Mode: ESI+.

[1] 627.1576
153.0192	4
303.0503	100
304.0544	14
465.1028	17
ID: Composition C27H31O17+; not identified further. Retention 116 s.
Possible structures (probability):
- Delphinidin 3,5-diglucoside, OCC1OC(Oc2cc3c(OC4OC(CO)C(O)C(O)C4O)cc(O)cc3[o+]c2-c2cc(O)c(O)c(O)c2)C(O)C(O)C1O as [M]+: 0.17
- q-Gal-glu, O=c1c(OC2OC(CO)C(O)C(O)C2O)c(-c2ccc(O)c(O)c2)oc2cc(OC3OC(CO)C(O)C(O)C3O)cc(O)c12 as [M+H]+: 0.08
- none of these: 0.75

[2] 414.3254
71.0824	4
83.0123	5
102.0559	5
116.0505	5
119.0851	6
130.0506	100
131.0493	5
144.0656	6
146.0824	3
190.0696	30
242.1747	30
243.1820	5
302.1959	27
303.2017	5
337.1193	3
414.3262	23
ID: C23H44NO5+; most likely C23H43NO5 as [M+H]+. No structure assigned. Retention 293 s.

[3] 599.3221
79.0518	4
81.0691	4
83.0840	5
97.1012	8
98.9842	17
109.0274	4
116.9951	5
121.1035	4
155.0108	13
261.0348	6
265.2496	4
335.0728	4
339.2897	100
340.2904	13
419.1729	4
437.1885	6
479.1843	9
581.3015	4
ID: C27H52O12P+; most likely C27H51O12P as [M+H]+. No structure assigned. Retention 232 s.

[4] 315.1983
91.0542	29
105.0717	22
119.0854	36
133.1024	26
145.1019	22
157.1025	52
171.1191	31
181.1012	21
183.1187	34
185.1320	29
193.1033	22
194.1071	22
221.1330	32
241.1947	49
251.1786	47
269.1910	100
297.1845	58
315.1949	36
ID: Composition C20H27O3+; not identified further. Retention 142 s.
Possible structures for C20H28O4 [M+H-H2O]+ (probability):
- 7beta,12alpha-Dihydroxykaurenolide, C=C1CC23CC1C(O)CC2C1(C)CCCC2(C)C(=O)OC(C21)C3O: 0.10
- none of these: 0.90

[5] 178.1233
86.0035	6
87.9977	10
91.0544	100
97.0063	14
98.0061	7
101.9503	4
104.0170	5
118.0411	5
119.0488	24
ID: Composition C11H16NO+; not identified further. Retention 260 s.
Possible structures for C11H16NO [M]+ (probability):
- (2-formylphenyl)methyl-trimethylazanium, C[N+](C)(C)Cc1ccccc1C=O: 0.25
- (4-formylphenyl)methyl-trimethylazanium, C[N+](C)(C)Cc1ccc(C=O)cc1: 0.25
- trimethyl-(2-oxo-1-phenylethyl)azanium, C[N+](C)(C)C(C=O)c1ccccc1: 0.05
- trimethyl(phenacyl)azanium, C[N+](C)(C)CC(=O)c1ccccc1: 0.05
- none of these: 0.40

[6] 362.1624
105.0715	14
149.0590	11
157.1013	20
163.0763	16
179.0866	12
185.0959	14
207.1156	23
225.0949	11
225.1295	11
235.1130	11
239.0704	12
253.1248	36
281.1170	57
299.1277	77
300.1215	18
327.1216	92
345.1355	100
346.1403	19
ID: C19H24NO6+; most likely C19H20O6 as [M+NH4]+. No structure assigned. Retention 174 s.
Possible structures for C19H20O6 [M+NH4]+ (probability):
- Teucrin A, CC1C(O)C2OC(=O)C3=C2C(CCC3)C12CC(c1ccoc1)OC2=O: 0.22
- Teuflidin, CC1CC2OC(=O)C3=C2C(CCC3O)C12CC(c1ccoc1)OC2=O: 0.15
- CC1CC2(O)OC(=O)C3=C2C(CCC3)C12CC(c1ccco1)OC2=O: 0.07
- CC1CC(=O)C2C(C(=O)O)=CCCC2C12CC(c1ccoc1)OC2=O: 0.05
- CC1C(O)C2OC(=O)C3=C2C(CCC3)C12CC(c1ccco1)OC2=O: 0.04
- none of these: 0.47

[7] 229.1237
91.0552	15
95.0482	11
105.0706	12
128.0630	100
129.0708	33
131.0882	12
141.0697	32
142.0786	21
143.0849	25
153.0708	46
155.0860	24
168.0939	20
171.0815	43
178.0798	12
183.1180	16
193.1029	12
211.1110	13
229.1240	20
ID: Composition C15H17O2+; not identified further. Retention 122 s.
Possible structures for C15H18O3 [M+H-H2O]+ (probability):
- 8-Epi-Xanthatine, C=C1C(=O)OC2CC(C)C(C=CC(C)=O)=CCC12: 0.23
- none of these: 0.77

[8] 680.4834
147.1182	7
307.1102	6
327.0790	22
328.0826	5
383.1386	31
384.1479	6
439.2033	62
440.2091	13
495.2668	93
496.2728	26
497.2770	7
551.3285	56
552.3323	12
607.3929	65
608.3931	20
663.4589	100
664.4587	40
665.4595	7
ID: Composition C42H67NO4P+; not identified further. Retention 412 s.

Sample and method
Instrument: Maxis II HD Bruker q-TOF
Preparation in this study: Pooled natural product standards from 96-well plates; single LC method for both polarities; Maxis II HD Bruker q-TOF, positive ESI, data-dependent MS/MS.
Run type: standard
Title: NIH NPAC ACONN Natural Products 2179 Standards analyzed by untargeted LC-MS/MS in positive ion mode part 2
